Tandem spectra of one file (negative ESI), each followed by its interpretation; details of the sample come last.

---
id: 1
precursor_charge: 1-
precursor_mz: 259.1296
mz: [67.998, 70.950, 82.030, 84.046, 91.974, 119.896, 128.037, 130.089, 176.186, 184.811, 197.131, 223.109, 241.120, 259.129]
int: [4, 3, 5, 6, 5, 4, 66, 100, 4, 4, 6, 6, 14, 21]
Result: Composition C11H19N2O5-; not identified further. Likely class: Carboxylic acids and derivatives. Confidence 1.00. Retention 9.6 min. Energy setting: 53.
Peak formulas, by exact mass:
- 82.030 C4H4NO- (loss of C7H15NO4)
- 84.046 C4H6NO- (loss of C7H13NO4)
- 128.037 C5H6NO3- (loss of C6H13NO2)
- 130.089 C6H12NO2- (loss of C5H7NO3)
- 197.131 C10H17N2O2- (loss of CH2O3)
- 223.109 C11H15N2O3- (loss of 2 H2O)
- 241.120 C11H17N2O4- (loss of H2O)
- 259.129 precursor

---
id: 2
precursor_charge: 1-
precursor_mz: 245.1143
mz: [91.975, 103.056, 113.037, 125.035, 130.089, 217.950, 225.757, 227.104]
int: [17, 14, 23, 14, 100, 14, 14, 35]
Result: Likely formula C10H18N2O5 ([M-H]-, ion C10H17N2O5-). Likely class: Carboxylic acids and derivatives. Confidence 0.96. Retention 10.0 min. Energy setting: 53.
Peak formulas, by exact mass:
- 103.056 C8H7- (loss of C2H10N2O5)
- 113.037 C4H5N2O2- (loss of C6H12O3)
- 130.089 C6H12NO2- (loss of C4H5NO3)
- 227.104 C10H15N2O4- (loss of H2O)
Ranked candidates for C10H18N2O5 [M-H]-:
- 11% aspartylleucine, CC(C)CC(NC(=O)C(N)CC(=O)O)C(=O)O
- 10% Asp-Ile, CCC(C)C(NC(=O)C(N)CC(=O)O)C(=O)O
- 79% none of these

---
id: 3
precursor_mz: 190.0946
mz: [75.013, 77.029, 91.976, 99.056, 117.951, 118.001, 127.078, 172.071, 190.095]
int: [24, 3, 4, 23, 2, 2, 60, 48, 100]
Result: Unassigned. Retention 10.0 min. Energy setting: 53.

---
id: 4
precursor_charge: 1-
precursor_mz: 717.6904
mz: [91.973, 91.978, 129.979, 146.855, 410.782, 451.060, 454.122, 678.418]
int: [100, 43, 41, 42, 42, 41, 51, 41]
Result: Not annotated. Retention 10.8 min. Energy setting: 53.

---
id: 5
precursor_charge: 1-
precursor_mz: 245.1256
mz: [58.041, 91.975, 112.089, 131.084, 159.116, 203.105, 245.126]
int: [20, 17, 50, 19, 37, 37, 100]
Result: Likely formula C9H18N4O4 ([M-H]-, ion C9H17N4O4-). Likely class: Carboxylic acids and derivatives. Confidence 0.94. Retention 10.9 min. Energy setting: 53.
Peak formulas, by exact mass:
- 131.084 C5H11N2O2- (loss of C4H6N2O2)
- 203.105 C8H15N2O4- (loss of CH2N2)
- 245.126 precursor
Ranked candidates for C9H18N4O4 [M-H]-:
- 25% Octopine, CC(NC(CCCNC(=N)N)C(=O)O)C(=O)O
- 14% CC(O)C(=O)NC(CCCNC(=N)N)C(=O)O (in silico)
- 7% 5-carbamimidamido-2-(2-carboxyethylamino)pentanoic acid, N=C(N)NCCCC(NCCC(=O)O)C(=O)O
- 54% none of these

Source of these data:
Organism or sample type: Rattus norvegicus
Instrument: Thermo Q Exactive Orbitrap
Sample: health: chronic social isolation (depression model); treatment: vehicle (saline); material: serum; time: 3 weeks treatment; group: Chronic social isolation; chromatography: HILIC; SeQuant ZIC-HILIC (150 x 2.1mm,5um)
Dataset: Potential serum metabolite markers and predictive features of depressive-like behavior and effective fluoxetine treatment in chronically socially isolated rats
